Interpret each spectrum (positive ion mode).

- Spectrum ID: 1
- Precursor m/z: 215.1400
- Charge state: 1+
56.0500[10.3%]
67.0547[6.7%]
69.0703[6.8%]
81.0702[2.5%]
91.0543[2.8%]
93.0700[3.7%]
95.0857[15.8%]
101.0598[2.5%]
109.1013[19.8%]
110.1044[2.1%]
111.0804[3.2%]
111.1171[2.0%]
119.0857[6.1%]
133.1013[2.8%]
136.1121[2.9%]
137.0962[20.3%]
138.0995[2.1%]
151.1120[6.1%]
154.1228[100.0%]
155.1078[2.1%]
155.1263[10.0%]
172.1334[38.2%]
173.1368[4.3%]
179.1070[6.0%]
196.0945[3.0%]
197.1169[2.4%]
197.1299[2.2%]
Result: Likely formula C10H18N2O3 ([M+H]+, ion C10H19N2O3+). It comes off at 117 s.
Chance of each structure for C10H18N2O3 [M+H]+: Dethiobiotin, CC1NC(=O)NC1CCCCCC(=O)O: 0.38; 2-[1-[(carbamoylamino)methyl]cyclohexyl]acetic acid, NC(=O)NCC1(CC(=O)O)CCCCC1: 0.04; something else: 0.58
Annotated peaks: m/z 56.0500 C3H6N+; m/z 67.0547 C5H7+; m/z 69.0703 C5H9+; m/z 95.0857 C7H11+; m/z 109.1013 C8H13+; m/z 119.0857 C9H11+; m/z 137.0962 C9H13O+; m/z 154.1228 C9H16NO+; m/z 172.1334 C9H18NO2+

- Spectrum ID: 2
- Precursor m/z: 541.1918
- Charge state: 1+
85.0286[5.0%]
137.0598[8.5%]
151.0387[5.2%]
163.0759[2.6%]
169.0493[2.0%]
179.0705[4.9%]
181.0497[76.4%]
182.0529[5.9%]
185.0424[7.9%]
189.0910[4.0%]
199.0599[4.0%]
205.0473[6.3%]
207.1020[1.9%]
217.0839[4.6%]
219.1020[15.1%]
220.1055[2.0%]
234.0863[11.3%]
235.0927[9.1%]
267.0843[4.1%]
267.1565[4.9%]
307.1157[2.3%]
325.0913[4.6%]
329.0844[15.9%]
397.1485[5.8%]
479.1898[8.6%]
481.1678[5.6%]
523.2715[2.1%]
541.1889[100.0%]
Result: Likely formula C23H34O13 ([M+Na]+, ion C23H34NaO13+). It comes off at 121 s.
Annotated peaks: m/z 85.0286 C4H5O2+; m/z 137.0598 C8H9O2+; m/z 151.0387 C8H7O3+; m/z 179.0705 C10H11O3+; m/z 181.0497 C9H9O4+; m/z 185.0424 C6H10NaO5+; m/z 189.0910 C12H13O2+; m/z 199.0599 C9H11O5+; m/z 205.0473 C9H10NaO4+; m/z 217.0839 C11H14NaO3+; m/z 219.1020 C13H15O3+; m/z 234.0863 C11H15NaO4+•; m/z 235.0927 C11H16NaO4+; m/z 267.1565 C13H24NaO4+; m/z 479.1898 C22H32NaO10+; m/z 481.1678 C21H30NaO11+; m/z 541.1889 precursor

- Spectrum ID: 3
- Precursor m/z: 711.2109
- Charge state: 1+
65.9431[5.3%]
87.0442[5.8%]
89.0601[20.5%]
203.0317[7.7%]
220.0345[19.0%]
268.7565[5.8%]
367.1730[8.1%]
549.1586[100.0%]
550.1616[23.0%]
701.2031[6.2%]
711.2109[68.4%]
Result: Likely formula C30H40O18 ([M+Na]+, ion C30H40NaO18+). Class: Tannins. It comes off at 123 s.
Chance of each structure for C30H40O18 [M+Na]+: COc1cc(C(=O)OCC2OC(Oc3c(OC)cc(CO)cc3OC)C(O)C(O)C2O)cc(OC)c1OC1OC(CO)C(O)C(O)C1O (in silico): 0.09; COc1cc(OC2OC(COC(=O)c3cc(OC)c(OC4OC(CO)C(O)C(O)C4O)c(OC)c3)C(O)C(O)C2O)cc(OC)c1OC (in silico): 0.07; something else: 0.84
Annotated peaks: m/z 87.0442 C4H7O2+; m/z 89.0601 C4H9O2+; m/z 203.0317 C9H8NaO4+; m/z 220.0345 C9H9NaO5+•; m/z 549.1586 C24H30NaO13+; m/z 711.2109 precursor

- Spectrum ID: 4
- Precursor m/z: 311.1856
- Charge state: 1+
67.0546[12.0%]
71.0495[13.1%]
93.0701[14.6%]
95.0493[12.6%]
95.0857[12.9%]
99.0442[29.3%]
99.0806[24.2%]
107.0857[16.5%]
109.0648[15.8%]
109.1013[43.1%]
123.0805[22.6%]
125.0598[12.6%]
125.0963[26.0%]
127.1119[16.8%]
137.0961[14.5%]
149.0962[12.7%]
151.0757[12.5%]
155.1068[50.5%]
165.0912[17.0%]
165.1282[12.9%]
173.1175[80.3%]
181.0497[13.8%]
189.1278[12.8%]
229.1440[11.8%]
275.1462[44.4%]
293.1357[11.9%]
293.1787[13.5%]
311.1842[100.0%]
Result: Ion formula C17H27O5+; adduct and structure open. This ion alone may not settle the call. It comes off at 125 s.
Annotated peaks: m/z 67.0546 C5H7+; m/z 71.0495 C4H7O+; m/z 93.0701 C7H9+; m/z 95.0493 C6H7O+; m/z 95.0857 C7H11+; m/z 99.0442 C5H7O2+; m/z 99.0806 C6H11O+; m/z 107.0857 C8H11+; m/z 109.0648 C7H9O+; m/z 109.1013 C8H13+; m/z 123.0805 C8H11O+; m/z 125.0598 C7H9O2+; m/z 125.0963 C8H13O+; m/z 127.1119 C8H15O+; m/z 137.0961 C9H13O+; m/z 149.0962 C10H13O+; m/z 151.0757 C9H11O2+; m/z 155.1068 C9H15O2+; m/z 165.0912 C10H13O2+; m/z 165.1282 C11H17O+; m/z 173.1175 C9H17O3+; m/z 181.0497 C9H9O4+; m/z 189.1278 C13H17O+; m/z 229.1440 C12H21O4+; m/z 311.1842 precursor

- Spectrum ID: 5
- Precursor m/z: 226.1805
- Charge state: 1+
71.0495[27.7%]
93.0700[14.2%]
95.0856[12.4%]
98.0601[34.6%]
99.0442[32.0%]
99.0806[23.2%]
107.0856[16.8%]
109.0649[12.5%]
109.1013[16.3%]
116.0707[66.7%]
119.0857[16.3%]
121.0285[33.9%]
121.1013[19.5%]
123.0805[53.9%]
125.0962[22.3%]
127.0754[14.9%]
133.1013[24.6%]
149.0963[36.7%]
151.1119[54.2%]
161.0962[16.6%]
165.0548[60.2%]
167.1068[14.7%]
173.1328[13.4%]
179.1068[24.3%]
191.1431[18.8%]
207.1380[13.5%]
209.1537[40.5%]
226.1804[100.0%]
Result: Ion formula C13H24NO2+; adduct and structure open. It comes off at 127 s.
Annotated peaks: m/z 71.0495 C4H7O+; m/z 93.0700 C7H9+; m/z 95.0856 C7H11+; m/z 99.0442 C5H7O2+; m/z 99.0806 C6H11O+; m/z 107.0856 C8H11+; m/z 109.0649 C7H9O+; m/z 109.1013 C8H13+; m/z 119.0857 C9H11+; m/z 121.1013 C9H13+; m/z 123.0805 C8H11O+; m/z 125.0962 C8H13O+; m/z 127.0754 C7H11O2+; m/z 133.1013 C10H13+; m/z 149.0963 C10H13O+; m/z 151.1119 C10H15O+; m/z 167.1068 C10H15O2+; m/z 173.1328 C13H17+; m/z 191.1431 C13H19O+; m/z 209.1537 C13H21O2+; m/z 226.1804 precursor

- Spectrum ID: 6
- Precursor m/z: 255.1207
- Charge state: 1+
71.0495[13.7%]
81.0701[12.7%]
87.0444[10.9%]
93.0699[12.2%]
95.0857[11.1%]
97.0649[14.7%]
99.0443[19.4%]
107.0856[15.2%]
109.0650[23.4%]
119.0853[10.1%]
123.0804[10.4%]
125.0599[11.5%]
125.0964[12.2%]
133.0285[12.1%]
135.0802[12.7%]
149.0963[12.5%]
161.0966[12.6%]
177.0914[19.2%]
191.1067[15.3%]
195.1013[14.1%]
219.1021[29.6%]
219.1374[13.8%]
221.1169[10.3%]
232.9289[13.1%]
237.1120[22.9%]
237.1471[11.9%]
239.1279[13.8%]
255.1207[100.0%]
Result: Ion formula C13H19O5+; adduct and structure open. This ion alone may not settle the call. It comes off at 137 s.
Annotated peaks: m/z 71.0495 C4H7O+; m/z 81.0701 C6H9+; m/z 87.0444 C4H7O2+; m/z 93.0699 C7H9+; m/z 95.0857 C7H11+; m/z 97.0649 C6H9O+; m/z 99.0443 C5H7O2+; m/z 107.0856 C8H11+; m/z 109.0650 C7H9O+; m/z 119.0853 C9H11+; m/z 123.0804 C8H11O+; m/z 125.0599 C7H9O2+; m/z 125.0964 C8H13O+; m/z 133.0285 C8H5O2+; m/z 135.0802 C9H11O+; m/z 149.0963 C10H13O+; m/z 161.0966 C11H13O+; m/z 177.0914 C11H13O2+; m/z 191.1067 C12H15O2+; m/z 195.1013 C11H15O3+; m/z 219.1021 C13H15O3+; m/z 237.1120 C13H17O4+; m/z 255.1207 precursor

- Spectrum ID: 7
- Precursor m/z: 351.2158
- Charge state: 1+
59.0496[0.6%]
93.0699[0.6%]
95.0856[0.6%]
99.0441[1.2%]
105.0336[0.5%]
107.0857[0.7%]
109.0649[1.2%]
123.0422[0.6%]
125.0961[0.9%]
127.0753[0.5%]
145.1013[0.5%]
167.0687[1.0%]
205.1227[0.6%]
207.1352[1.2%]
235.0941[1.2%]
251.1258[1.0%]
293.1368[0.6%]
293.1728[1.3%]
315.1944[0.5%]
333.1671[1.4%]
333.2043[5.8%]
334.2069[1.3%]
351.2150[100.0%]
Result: Likely formula C18H32O5 ([M+Na]+, ion C18H32NaO5+). It comes off at 146 s.
Annotated peaks: m/z 59.0496 C3H7O+; m/z 93.0699 C7H9+; m/z 95.0856 C7H11+; m/z 99.0441 C5H7O2+; m/z 105.0336 C7H5O+; m/z 107.0857 C8H11+; m/z 109.0649 C7H9O+; m/z 123.0422 C5H8NaO2+; m/z 125.0961 C8H13O+; m/z 127.0753 C7H11O2+; m/z 145.1013 C11H13+; m/z 167.0687 C7H12NaO3+; m/z 207.1352 C11H20NaO2+; m/z 235.0941 C11H16NaO4+; m/z 251.1258 C12H20NaO4+; m/z 293.1368 C14H22NaO5+; m/z 333.2043 C18H30NaO4+; m/z 351.2150 precursor

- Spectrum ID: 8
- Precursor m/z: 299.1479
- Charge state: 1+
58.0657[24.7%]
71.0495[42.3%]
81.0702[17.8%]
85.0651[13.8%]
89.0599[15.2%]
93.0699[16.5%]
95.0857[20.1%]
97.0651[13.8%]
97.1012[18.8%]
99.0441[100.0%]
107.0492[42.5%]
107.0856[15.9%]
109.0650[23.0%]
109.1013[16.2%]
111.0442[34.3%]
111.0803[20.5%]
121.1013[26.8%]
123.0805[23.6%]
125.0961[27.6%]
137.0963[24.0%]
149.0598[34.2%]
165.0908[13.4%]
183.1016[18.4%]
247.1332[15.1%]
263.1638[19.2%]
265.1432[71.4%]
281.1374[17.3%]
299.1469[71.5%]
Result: Ion formula C15H23O6+; adduct and structure open. This ion alone may not settle the call. It comes off at 160 s.
Annotated peaks: m/z 71.0495 C4H7O+; m/z 81.0702 C6H9+; m/z 85.0651 C5H9O+; m/z 89.0599 C4H9O2+; m/z 93.0699 C7H9+; m/z 95.0857 C7H11+; m/z 97.0651 C6H9O+; m/z 97.1012 C7H13+; m/z 99.0441 C5H7O2+; m/z 107.0492 C7H7O+; m/z 107.0856 C8H11+; m/z 109.0650 C7H9O+; m/z 109.1013 C8H13+; m/z 111.0442 C6H7O2+; m/z 111.0803 C7H11O+; m/z 121.1013 C9H13+; m/z 123.0805 C8H11O+; m/z 125.0961 C8H13O+; m/z 137.0963 C9H13O+; m/z 149.0598 C9H9O2+; m/z 165.0908 C10H13O2+; m/z 183.1016 C10H15O3+; m/z 281.1374 C15H21O5+; m/z 299.1469 precursor

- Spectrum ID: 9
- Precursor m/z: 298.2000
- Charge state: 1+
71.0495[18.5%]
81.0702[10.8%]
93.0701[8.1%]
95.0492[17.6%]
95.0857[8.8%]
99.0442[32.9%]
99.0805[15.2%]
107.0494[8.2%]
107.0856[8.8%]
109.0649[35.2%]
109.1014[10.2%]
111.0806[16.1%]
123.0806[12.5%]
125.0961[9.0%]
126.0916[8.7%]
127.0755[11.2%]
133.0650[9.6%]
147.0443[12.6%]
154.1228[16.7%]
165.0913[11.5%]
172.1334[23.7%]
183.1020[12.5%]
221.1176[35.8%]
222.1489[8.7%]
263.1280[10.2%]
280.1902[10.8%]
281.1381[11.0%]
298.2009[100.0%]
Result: Ion formula C16H28NO4+; adduct and structure open. It comes off at 164 s.
Annotated peaks: m/z 71.0495 C4H7O+; m/z 81.0702 C6H9+; m/z 93.0701 C7H9+; m/z 95.0492 C6H7O+; m/z 95.0857 C7H11+; m/z 99.0442 C5H7O2+; m/z 99.0805 C6H11O+; m/z 107.0494 C7H7O+; m/z 107.0856 C8H11+; m/z 109.0649 C7H9O+; m/z 109.1014 C8H13+; m/z 111.0806 C7H11O+; m/z 123.0806 C8H11O+; m/z 125.0961 C8H13O+; m/z 126.0916 C7H12NO+; m/z 127.0755 C7H11O2+; m/z 133.0650 C9H9O+; m/z 147.0443 C9H7O2+; m/z 154.1228 C9H16NO+; m/z 165.0913 C10H13O2+; m/z 172.1334 C9H18NO2+; m/z 183.1020 C10H15O3+; m/z 221.1176 C13H17O3+; m/z 222.1489 C13H20NO2+; m/z 280.1902 C16H26NO3+; m/z 298.2009 precursor

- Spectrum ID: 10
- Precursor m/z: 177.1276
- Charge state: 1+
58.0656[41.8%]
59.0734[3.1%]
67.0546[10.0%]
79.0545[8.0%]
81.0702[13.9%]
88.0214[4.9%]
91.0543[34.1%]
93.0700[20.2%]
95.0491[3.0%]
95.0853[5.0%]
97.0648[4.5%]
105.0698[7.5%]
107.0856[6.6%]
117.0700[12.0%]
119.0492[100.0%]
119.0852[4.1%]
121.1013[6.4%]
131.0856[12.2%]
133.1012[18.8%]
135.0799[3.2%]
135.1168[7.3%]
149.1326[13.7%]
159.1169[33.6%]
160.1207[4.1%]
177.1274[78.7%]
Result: Ion formula C12H17O+; adduct and structure open. It comes off at 180 s.
Annotated peaks: m/z 67.0546 C5H7+; m/z 79.0545 C6H7+; m/z 81.0702 C6H9+; m/z 91.0543 C7H7+; m/z 93.0700 C7H9+; m/z 95.0853 C7H11+; m/z 97.0648 C6H9O+; m/z 105.0698 C8H9+; m/z 107.0856 C8H11+; m/z 117.0700 C9H9+; m/z 119.0492 C8H7O+; m/z 119.0852 C9H11+; m/z 121.1013 C9H13+; m/z 131.0856 C10H11+; m/z 133.1012 C10H13+; m/z 135.1168 C10H15+; m/z 149.1326 C11H17+; m/z 159.1169 C12H15+; m/z 177.1274 precursor

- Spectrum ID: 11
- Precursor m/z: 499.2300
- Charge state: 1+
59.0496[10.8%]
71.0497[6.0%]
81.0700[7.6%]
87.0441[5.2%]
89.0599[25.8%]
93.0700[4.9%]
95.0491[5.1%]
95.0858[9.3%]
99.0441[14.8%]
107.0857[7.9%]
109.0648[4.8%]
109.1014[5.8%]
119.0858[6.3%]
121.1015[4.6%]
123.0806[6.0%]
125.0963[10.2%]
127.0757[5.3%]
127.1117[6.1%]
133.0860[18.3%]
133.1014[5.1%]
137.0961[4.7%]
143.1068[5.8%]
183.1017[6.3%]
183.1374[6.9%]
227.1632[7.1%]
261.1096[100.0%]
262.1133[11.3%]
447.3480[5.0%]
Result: Likely formula C13H18O4 ([2M+Na]+, ion C26H36NaO8+). Class: Benzene and substituted derivatives. This ion alone may not settle the call. It comes off at 182 s.
Annotated peaks: m/z 59.0496 C3H7O+; m/z 71.0497 C4H7O+; m/z 81.0700 C6H9+; m/z 87.0441 C4H7O2+; m/z 89.0599 C4H9O2+; m/z 93.0700 C7H9+; m/z 95.0491 C6H7O+; m/z 95.0858 C7H11+; m/z 99.0441 C5H7O2+; m/z 107.0857 C8H11+; m/z 109.0648 C7H9O+; m/z 109.1014 C8H13+; m/z 119.0858 C9H11+; m/z 121.1015 C9H13+; m/z 123.0806 C8H11O+; m/z 125.0963 C8H13O+; m/z 127.0757 C7H11O2+; m/z 127.1117 C8H15O+; m/z 133.0860 C6H13O3+; m/z 133.1014 C10H13+; m/z 137.0961 C9H13O+; m/z 143.1068 C8H15O2+; m/z 183.1017 C10H15O3+; m/z 183.1374 C11H19O2+; m/z 261.1096 C13H18NaO4+

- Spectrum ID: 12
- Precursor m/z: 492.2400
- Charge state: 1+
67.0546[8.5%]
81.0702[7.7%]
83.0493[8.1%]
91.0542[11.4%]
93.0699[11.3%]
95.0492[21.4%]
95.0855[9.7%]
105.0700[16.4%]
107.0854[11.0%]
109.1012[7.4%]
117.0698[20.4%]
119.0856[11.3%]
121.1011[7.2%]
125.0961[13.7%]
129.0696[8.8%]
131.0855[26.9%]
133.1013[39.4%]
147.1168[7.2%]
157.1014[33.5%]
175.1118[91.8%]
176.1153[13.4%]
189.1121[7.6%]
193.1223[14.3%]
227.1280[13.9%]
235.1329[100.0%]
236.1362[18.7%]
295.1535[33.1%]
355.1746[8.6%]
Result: Likely formula C22H34O11 ([M+NH4]+, ion C22H38NO11+). It comes off at 189 s.
Annotated peaks: m/z 67.0546 C5H7+; m/z 81.0702 C6H9+; m/z 83.0493 C5H7O+; m/z 91.0542 C7H7+; m/z 93.0699 C7H9+; m/z 95.0492 C6H7O+; m/z 95.0855 C7H11+; m/z 105.0700 C8H9+; m/z 107.0854 C8H11+; m/z 109.1012 C8H13+; m/z 117.0698 C9H9+; m/z 119.0856 C9H11+; m/z 121.1011 C9H13+; m/z 125.0961 C8H13O+; m/z 129.0696 C10H9+; m/z 131.0855 C10H11+; m/z 133.1013 C10H13+; m/z 147.1168 C11H15+; m/z 157.1014 C12H13+; m/z 175.1118 C12H15O+; m/z 189.1121 C9H17O4+; m/z 193.1223 C12H17O2+; m/z 227.1280 C12H19O4+; m/z 235.1329 C14H19O3+; m/z 295.1535 C16H23O5+; m/z 355.1746 C18H27O7+

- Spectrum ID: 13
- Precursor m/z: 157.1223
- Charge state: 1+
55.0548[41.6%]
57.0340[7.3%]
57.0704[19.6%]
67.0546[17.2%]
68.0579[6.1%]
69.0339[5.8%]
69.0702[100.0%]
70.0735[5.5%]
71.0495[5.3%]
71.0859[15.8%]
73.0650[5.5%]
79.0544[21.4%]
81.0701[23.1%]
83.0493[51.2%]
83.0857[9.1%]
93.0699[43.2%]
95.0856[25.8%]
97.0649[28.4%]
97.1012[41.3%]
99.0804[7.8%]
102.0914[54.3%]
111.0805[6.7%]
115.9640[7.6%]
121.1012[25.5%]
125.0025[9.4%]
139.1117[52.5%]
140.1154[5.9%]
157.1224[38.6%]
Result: Likely formula C9H16O2 ([M+H]+, ion C9H17O2+). It comes off at 190 s.
Annotated peaks: m/z 55.0548 C4H7+; m/z 57.0340 C3H5O+; m/z 57.0704 C4H9+; m/z 67.0546 C5H7+; m/z 69.0339 C4H5O+; m/z 69.0702 C5H9+; m/z 71.0495 C4H7O+; m/z 71.0859 C5H11+; m/z 73.0650 C4H9O+; m/z 79.0544 C6H7+; m/z 81.0701 C6H9+; m/z 83.0493 C5H7O+; m/z 83.0857 C6H11+; m/z 93.0699 C7H9+; m/z 95.0856 C7H11+; m/z 97.0649 C6H9O+; m/z 97.1012 C7H13+; m/z 99.0804 C6H11O+; m/z 111.0805 C7H11O+; m/z 121.1012 C9H13+; m/z 139.1117 C9H15O+; m/z 157.1224 precursor

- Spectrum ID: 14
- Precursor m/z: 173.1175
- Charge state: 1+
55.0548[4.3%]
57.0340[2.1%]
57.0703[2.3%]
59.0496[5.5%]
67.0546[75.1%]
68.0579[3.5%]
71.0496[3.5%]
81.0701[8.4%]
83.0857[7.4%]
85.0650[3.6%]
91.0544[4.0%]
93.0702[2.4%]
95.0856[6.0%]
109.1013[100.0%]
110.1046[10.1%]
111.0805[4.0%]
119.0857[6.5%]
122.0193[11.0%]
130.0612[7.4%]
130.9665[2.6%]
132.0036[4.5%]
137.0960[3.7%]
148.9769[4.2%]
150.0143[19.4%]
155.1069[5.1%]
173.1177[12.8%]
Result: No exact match. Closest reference: FA 9:2 ([M+H]+ 155.1067), shifted by +18.0106 (+H2O). That gives C9H17O3+. The scaffold is a hypothesis. It comes off at 191 s.
Annotated peaks: m/z 55.0548 C4H7+; m/z 57.0340 C3H5O+; m/z 57.0703 C4H9+; m/z 59.0496 C3H7O+; m/z 67.0546 C5H7+; m/z 71.0496 C4H7O+; m/z 81.0701 C6H9+; m/z 83.0857 C6H11+; m/z 85.0650 C5H9O+; m/z 91.0544 C7H7+; m/z 93.0702 C7H9+; m/z 95.0856 C7H11+; m/z 109.1013 C8H13+; m/z 111.0805 C7H11O+; m/z 119.0857 C9H11+; m/z 137.0960 C9H13O+; m/z 155.1069 C9H15O2+; m/z 173.1177 precursor

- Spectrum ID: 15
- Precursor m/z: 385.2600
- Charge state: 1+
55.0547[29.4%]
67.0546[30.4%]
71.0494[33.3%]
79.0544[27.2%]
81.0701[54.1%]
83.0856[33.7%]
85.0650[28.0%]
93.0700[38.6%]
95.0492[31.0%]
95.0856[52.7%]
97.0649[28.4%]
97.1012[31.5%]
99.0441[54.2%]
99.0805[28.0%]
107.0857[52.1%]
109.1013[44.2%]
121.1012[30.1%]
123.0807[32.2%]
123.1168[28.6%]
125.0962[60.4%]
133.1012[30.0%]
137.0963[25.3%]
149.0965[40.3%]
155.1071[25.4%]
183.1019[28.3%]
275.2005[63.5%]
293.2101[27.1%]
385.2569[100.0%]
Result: Ion formula C21H37O6+; adduct and structure open. This ion alone may not settle the call. It comes off at 194 s.
Annotated peaks: m/z 55.0547 C4H7+; m/z 67.0546 C5H7+; m/z 71.0494 C4H7O+; m/z 79.0544 C6H7+; m/z 81.0701 C6H9+; m/z 83.0856 C6H11+; m/z 85.0650 C5H9O+; m/z 93.0700 C7H9+; m/z 95.0492 C6H7O+; m/z 95.0856 C7H11+; m/z 97.0649 C6H9O+; m/z 97.1012 C7H13+; m/z 99.0441 C5H7O2+; m/z 99.0805 C6H11O+; m/z 107.0857 C8H11+; m/z 109.1013 C8H13+; m/z 121.1012 C9H13+; m/z 123.0807 C8H11O+; m/z 123.1168 C9H15+; m/z 125.0962 C8H13O+; m/z 133.1012 C10H13+; m/z 137.0963 C9H13O+; m/z 149.0965 C10H13O+; m/z 155.1071 C9H15O2+; m/z 183.1019 C10H15O3+; m/z 275.2005 C18H27O2+; m/z 293.2101 C18H29O3+; m/z 385.2569 precursor

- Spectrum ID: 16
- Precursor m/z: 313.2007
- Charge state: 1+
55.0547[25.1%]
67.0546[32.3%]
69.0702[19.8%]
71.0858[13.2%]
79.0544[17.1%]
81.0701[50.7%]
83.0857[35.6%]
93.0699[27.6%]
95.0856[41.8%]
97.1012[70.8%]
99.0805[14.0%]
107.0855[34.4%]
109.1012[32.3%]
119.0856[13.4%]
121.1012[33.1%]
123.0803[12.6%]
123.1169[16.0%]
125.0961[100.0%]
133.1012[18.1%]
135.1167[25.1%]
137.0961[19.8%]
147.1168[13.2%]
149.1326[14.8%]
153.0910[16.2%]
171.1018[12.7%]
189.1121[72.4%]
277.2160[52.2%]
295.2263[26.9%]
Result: Tentative composition C17H29O5+. It comes off at 202 s.
Annotated peaks: m/z 55.0547 C4H7+; m/z 67.0546 C5H7+; m/z 69.0702 C5H9+; m/z 71.0858 C5H11+; m/z 79.0544 C6H7+; m/z 81.0701 C6H9+; m/z 83.0857 C6H11+; m/z 93.0699 C7H9+; m/z 95.0856 C7H11+; m/z 97.1012 C7H13+; m/z 99.0805 C6H11O+; m/z 107.0855 C8H11+; m/z 109.1012 C8H13+; m/z 119.0856 C9H11+; m/z 121.1012 C9H13+; m/z 123.0803 C8H11O+; m/z 123.1169 C9H15+; m/z 125.0961 C8H13O+; m/z 133.1012 C10H13+; m/z 135.1167 C10H15+; m/z 137.0961 C9H13O+; m/z 147.1168 C11H15+; m/z 149.1326 C11H17+; m/z 153.0910 C9H13O2+; m/z 171.1018 C9H15O3+; m/z 189.1121 C9H17O4+

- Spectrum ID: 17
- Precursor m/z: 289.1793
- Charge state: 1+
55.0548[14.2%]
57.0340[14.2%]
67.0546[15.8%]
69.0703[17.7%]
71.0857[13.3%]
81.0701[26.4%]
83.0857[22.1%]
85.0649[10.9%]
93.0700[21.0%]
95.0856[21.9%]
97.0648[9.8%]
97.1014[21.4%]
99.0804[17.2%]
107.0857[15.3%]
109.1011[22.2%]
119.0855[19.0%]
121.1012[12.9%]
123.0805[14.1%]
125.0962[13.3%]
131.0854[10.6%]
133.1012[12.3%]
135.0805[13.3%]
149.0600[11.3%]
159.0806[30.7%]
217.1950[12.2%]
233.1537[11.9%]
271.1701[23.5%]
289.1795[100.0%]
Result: Ion formula C18H25O3+; adduct and structure open. It comes off at 208 s.
Annotated peaks: m/z 55.0548 C4H7+; m/z 57.0340 C3H5O+; m/z 67.0546 C5H7+; m/z 69.0703 C5H9+; m/z 71.0857 C5H11+; m/z 81.0701 C6H9+; m/z 83.0857 C6H11+; m/z 85.0649 C5H9O+; m/z 93.0700 C7H9+; m/z 95.0856 C7H11+; m/z 97.0648 C6H9O+; m/z 97.1014 C7H13+; m/z 99.0804 C6H11O+; m/z 107.0857 C8H11+; m/z 109.1011 C8H13+; m/z 119.0855 C9H11+; m/z 121.1012 C9H13+; m/z 123.0805 C8H11O+; m/z 125.0962 C8H13O+; m/z 131.0854 C10H11+; m/z 133.1012 C10H13+; m/z 135.0805 C9H11O+; m/z 149.0600 C9H9O2+; m/z 159.0806 C11H11O+; m/z 217.1950 C16H25+; m/z 233.1537 C15H21O2+; m/z 271.1701 C18H23O2+; m/z 289.1795 precursor

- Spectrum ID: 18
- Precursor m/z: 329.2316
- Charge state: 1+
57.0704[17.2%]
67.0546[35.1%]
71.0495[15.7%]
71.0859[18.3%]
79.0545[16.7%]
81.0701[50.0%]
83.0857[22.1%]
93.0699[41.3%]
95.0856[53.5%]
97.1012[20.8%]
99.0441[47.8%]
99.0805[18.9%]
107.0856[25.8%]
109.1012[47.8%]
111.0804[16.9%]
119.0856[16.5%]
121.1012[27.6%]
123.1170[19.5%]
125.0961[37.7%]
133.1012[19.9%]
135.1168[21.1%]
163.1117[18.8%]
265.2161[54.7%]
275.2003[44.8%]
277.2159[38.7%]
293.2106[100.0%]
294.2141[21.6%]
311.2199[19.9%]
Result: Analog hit: 8-hydroxy-8-(3-octyloxiran-2-yl)octanoic acid | CCCCCCCCC1OC1C(O)CCCCCCC(=O)O | [M+H-H2O]+ | delta +31.9898 | +O2. Ion formula C18H33O5+. The scaffold is a hypothesis. It comes off at 208 s.
Annotated peaks: m/z 57.0704 C4H9+; m/z 67.0546 C5H7+; m/z 71.0859 C5H11+; m/z 79.0545 C6H7+; m/z 81.0701 C6H9+; m/z 83.0857 C6H11+; m/z 93.0699 C7H9+; m/z 95.0856 C7H11+; m/z 97.1012 C7H13+; m/z 99.0441 C5H7O2+; m/z 107.0856 C8H11+; m/z 109.1012 C8H13+; m/z 111.0804 C7H11O+; m/z 119.0856 C9H11+; m/z 121.1012 C9H13+; m/z 123.1170 C9H15+; m/z 125.0961 C8H13O+; m/z 135.1168 C10H15+; m/z 163.1117 C11H15O+; m/z 265.2161 C17H29O2+; m/z 275.2003 C18H27O2+; m/z 293.2106 C18H29O3+; m/z 311.2199 C18H31O4+

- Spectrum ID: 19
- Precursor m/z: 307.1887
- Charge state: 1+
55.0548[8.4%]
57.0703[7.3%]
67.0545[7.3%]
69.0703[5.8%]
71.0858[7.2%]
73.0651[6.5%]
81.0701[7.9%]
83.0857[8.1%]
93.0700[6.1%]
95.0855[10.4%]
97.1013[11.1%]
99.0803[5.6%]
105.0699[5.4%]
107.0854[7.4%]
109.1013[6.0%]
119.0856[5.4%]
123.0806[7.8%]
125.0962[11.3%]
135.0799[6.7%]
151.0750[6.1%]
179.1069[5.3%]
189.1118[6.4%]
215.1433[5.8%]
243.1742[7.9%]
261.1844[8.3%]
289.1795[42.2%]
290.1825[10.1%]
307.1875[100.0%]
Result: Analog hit: FA 18:2;O3 | [M+H-2H2O]+ | delta +13.9793 | +O -H2. That gives C18H27O4+. The formula is firmer than the structure. It comes off at 214 s.
Annotated peaks: m/z 55.0548 C4H7+; m/z 67.0545 C5H7+; m/z 69.0703 C5H9+; m/z 81.0701 C6H9+; m/z 83.0857 C6H11+; m/z 93.0700 C7H9+; m/z 95.0855 C7H11+; m/z 97.1013 C7H13+; m/z 105.0699 C8H9+; m/z 107.0854 C8H11+; m/z 109.1013 C8H13+; m/z 119.0856 C9H11+; m/z 123.0806 C8H11O+; m/z 125.0962 C8H13O+; m/z 135.0799 C9H11O+; m/z 151.0750 C9H11O2+; m/z 189.1118 C9H17O4+; m/z 243.1742 C17H23O+; m/z 261.1844 C17H25O2+; m/z 289.1795 C18H25O3+; m/z 307.1875 precursor

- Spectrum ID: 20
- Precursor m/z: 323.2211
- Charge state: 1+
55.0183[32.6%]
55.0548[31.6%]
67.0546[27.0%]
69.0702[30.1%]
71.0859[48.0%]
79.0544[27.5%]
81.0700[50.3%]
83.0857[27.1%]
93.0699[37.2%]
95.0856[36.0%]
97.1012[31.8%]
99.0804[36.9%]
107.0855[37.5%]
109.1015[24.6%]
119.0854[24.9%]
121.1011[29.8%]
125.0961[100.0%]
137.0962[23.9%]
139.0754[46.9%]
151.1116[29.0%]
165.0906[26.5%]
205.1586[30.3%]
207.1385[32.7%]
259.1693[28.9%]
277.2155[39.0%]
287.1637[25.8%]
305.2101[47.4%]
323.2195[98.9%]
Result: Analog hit: FA 18:3;O2 | [M+H-H2O]+ | delta +30.0106 | +CH2O. Ion formula C19H31O4+. The link is tentative. It comes off at 218 s.
Annotated peaks: m/z 55.0183 C3H3O+; m/z 55.0548 C4H7+; m/z 67.0546 C5H7+; m/z 69.0702 C5H9+; m/z 79.0544 C6H7+; m/z 81.0700 C6H9+; m/z 83.0857 C6H11+; m/z 93.0699 C7H9+; m/z 95.0856 C7H11+; m/z 97.1012 C7H13+; m/z 99.0804 C6H11O+; m/z 107.0855 C8H11+; m/z 109.1015 C8H13+; m/z 119.0854 C9H11+; m/z 121.1011 C9H13+; m/z 125.0961 C8H13O+; m/z 137.0962 C9H13O+; m/z 139.0754 C8H11O2+; m/z 151.1116 C10H15O+; m/z 165.0906 C10H13O2+; m/z 207.1385 C13H19O2+; m/z 305.2101 C19H29O3+; m/z 323.2195 precursor

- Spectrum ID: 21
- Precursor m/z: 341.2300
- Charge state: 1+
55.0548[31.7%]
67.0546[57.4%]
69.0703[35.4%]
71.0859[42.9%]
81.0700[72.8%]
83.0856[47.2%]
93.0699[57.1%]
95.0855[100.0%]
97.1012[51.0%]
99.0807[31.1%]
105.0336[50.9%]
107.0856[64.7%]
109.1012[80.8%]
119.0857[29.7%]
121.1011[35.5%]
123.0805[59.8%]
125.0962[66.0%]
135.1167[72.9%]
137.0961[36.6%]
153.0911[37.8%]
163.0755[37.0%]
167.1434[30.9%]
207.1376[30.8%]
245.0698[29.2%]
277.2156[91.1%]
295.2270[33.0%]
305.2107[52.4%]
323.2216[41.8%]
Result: Ion formula C19H33O5+; adduct and structure open. It comes off at 220 s.
Annotated peaks: m/z 55.0548 C4H7+; m/z 67.0546 C5H7+; m/z 69.0703 C5H9+; m/z 71.0859 C5H11+; m/z 81.0700 C6H9+; m/z 83.0856 C6H11+; m/z 93.0699 C7H9+; m/z 95.0855 C7H11+; m/z 97.1012 C7H13+; m/z 99.0807 C6H11O+; m/z 105.0336 C7H5O+; m/z 107.0856 C8H11+; m/z 109.1012 C8H13+; m/z 119.0857 C9H11+; m/z 121.1011 C9H13+; m/z 123.0805 C8H11O+; m/z 125.0962 C8H13O+; m/z 135.1167 C10H15+; m/z 137.0961 C9H13O+; m/z 153.0911 C9H13O2+; m/z 163.0755 C10H11O2+; m/z 167.1434 C11H19O+; m/z 207.1376 C13H19O2+; m/z 277.2156 C18H29O2+; m/z 295.2270 C18H31O3+; m/z 305.2107 C19H29O3+; m/z 323.2216 C19H31O4+

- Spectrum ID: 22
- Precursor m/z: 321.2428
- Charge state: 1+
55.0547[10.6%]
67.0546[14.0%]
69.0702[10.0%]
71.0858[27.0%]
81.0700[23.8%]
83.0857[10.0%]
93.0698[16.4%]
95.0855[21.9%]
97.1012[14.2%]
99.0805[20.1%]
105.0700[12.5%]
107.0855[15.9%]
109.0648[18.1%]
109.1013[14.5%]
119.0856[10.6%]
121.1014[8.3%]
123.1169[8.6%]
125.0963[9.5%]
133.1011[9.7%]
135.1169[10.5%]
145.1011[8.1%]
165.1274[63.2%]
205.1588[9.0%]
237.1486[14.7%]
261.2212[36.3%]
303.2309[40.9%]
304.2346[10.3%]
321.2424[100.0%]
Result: Ion formula C20H33O3+; adduct and structure open. It comes off at 222 s.
Annotated peaks: m/z 55.0547 C4H7+; m/z 67.0546 C5H7+; m/z 69.0702 C5H9+; m/z 71.0858 C5H11+; m/z 81.0700 C6H9+; m/z 83.0857 C6H11+; m/z 93.0698 C7H9+; m/z 95.0855 C7H11+; m/z 97.1012 C7H13+; m/z 99.0805 C6H11O+; m/z 105.0700 C8H9+; m/z 107.0855 C8H11+; m/z 109.0648 C7H9O+; m/z 109.1013 C8H13+; m/z 119.0856 C9H11+; m/z 121.1014 C9H13+; m/z 123.1169 C9H15+; m/z 125.0963 C8H13O+; m/z 133.1011 C10H13+; m/z 135.1169 C10H15+; m/z 145.1011 C11H13+; m/z 165.1274 C11H17O+; m/z 205.1588 C14H21O+; m/z 237.1486 C14H21O3+; m/z 261.2212 C18H29O+; m/z 303.2309 C20H31O2+; m/z 321.2424 precursor

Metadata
Organism: Homo sapiens
MS platform: Q Exactive
Study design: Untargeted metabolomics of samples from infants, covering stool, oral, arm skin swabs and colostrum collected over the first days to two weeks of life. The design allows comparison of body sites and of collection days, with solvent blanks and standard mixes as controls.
Time: day 3
Extract: ethanol-water (9:1)
Material: oral cavity swab
Method: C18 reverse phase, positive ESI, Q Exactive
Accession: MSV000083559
